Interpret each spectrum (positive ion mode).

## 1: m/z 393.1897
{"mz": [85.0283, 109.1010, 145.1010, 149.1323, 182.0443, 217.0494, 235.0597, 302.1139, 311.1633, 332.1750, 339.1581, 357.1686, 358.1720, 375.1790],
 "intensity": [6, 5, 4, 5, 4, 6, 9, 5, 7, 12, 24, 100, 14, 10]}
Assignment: Likely formula C21H28O7 ([M+H]+, ion C21H29O7+). RT 5.0 min.
Fragment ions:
- 85.0283: C4H5O2+
- 109.1010: C8H13+
- 149.1323: C11H17+
- 217.0494: C12H9O4+
- 235.0597: C12H11O5+
- 311.1633: C20H23O3+ loss of CH6O4
- 339.1581: C21H23O4+ loss of 3 H2O
- 357.1686: C21H25O5+ loss of 2 H2O
- 375.1790: C21H27O6+ loss of H2O

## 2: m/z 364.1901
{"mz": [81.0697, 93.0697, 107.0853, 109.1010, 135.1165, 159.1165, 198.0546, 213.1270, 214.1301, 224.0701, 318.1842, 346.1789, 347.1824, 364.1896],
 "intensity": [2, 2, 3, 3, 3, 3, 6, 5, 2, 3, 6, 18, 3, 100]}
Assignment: Likely formula C23H25NO3 ([M+H]+, ion C23H26NO3+). RT 5.0 min.
Fragment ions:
- 81.0697: C6H9+
- 93.0697: C7H9+
- 107.0853: C8H11+
- 109.1010: C8H13+
- 135.1165: C10H15+
- 159.1165: C12H15+
- 198.0546: C12H8NO2+
- 213.1270: C15H17O+
- 224.0701: C14H10NO2+
- 318.1842: C22H24NO+ loss of CH2O2
- 346.1789: C23H24NO2+ loss of H2O
- 364.1896: C23H26NO3+ (precursor)

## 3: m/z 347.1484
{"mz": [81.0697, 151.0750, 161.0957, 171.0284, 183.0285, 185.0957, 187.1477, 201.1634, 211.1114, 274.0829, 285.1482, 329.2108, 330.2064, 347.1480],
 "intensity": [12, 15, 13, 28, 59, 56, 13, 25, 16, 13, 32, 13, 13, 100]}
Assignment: Composition C19H23O6+; not identified further. RT 5.0 min.
Fragment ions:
- 81.0697: C6H9+
- 151.0750: C9H11O2+
- 161.0957: C11H13O+
- 171.0284: C7H7O5+
- 183.0285: C8H7O5+
- 185.0957: C13H13O+
- 187.1477: C14H19+
- 201.1634: C15H21+
- 211.1114: C15H15O+
- 274.0829: C15H14O5+•
- 285.1482: C18H21O3+ loss of CH2O3
- 347.1480: C19H23O6+ (precursor)

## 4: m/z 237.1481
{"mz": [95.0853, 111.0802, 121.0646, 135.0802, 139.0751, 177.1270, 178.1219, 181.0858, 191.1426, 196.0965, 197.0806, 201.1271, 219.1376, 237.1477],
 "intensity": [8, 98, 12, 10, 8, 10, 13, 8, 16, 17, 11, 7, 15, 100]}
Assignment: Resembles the [M+H]+ spectrum of 1,2-Dihydro-alpha-santonin (CC1=C2C3OC(=O)C(C)C3CCC2(C)CCC1=O, m/z 249.1485); the precursor differs by -C. That gives C14H20O3 ([M+H]+). The scaffold is a hypothesis. RT 5.0 min.
Fragment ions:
- 95.0853: C7H11+
- 111.0802: C7H11O+
- 121.0646: C8H9O+
- 135.0802: C9H11O+
- 139.0751: C8H11O2+ loss of C6H10O
- 177.1270: C12H17O+ loss of C2H4O2
- 191.1426: C13H19O+ loss of CH2O2
- 219.1376: C14H19O2+ loss of H2O
- 237.1477: C14H21O3+ (precursor)

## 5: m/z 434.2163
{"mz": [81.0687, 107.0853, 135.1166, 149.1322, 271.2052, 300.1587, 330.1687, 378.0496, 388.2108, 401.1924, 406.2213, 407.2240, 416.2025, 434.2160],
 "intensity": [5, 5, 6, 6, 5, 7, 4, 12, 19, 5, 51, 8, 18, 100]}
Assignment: Composition C23H32NO7+; not identified further. RT 5.0 min.
Fragment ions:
- 107.0853: C8H11+
- 135.1166: C10H15+
- 149.1322: C11H17+
- 271.2052: C19H27O+
- 300.1587: C18H22NO3+
- 330.1687: C19H24NO4+
- 388.2108: C22H30NO5+ loss of CH2O2
- 406.2213: C22H32NO6+ loss of CO
- 434.2160: C23H32NO7+ (precursor)

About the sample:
Organism or sample type: Alternaria
Instrument: Q Exactive
Study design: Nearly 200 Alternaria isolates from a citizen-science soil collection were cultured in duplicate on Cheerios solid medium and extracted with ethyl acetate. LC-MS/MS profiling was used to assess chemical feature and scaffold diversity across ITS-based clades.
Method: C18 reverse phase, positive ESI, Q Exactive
Time: 3 weeks
Material: fungal culture extract
Extract: ethyl acetate
Dataset: Chemical and Genetic Fungal Diversity
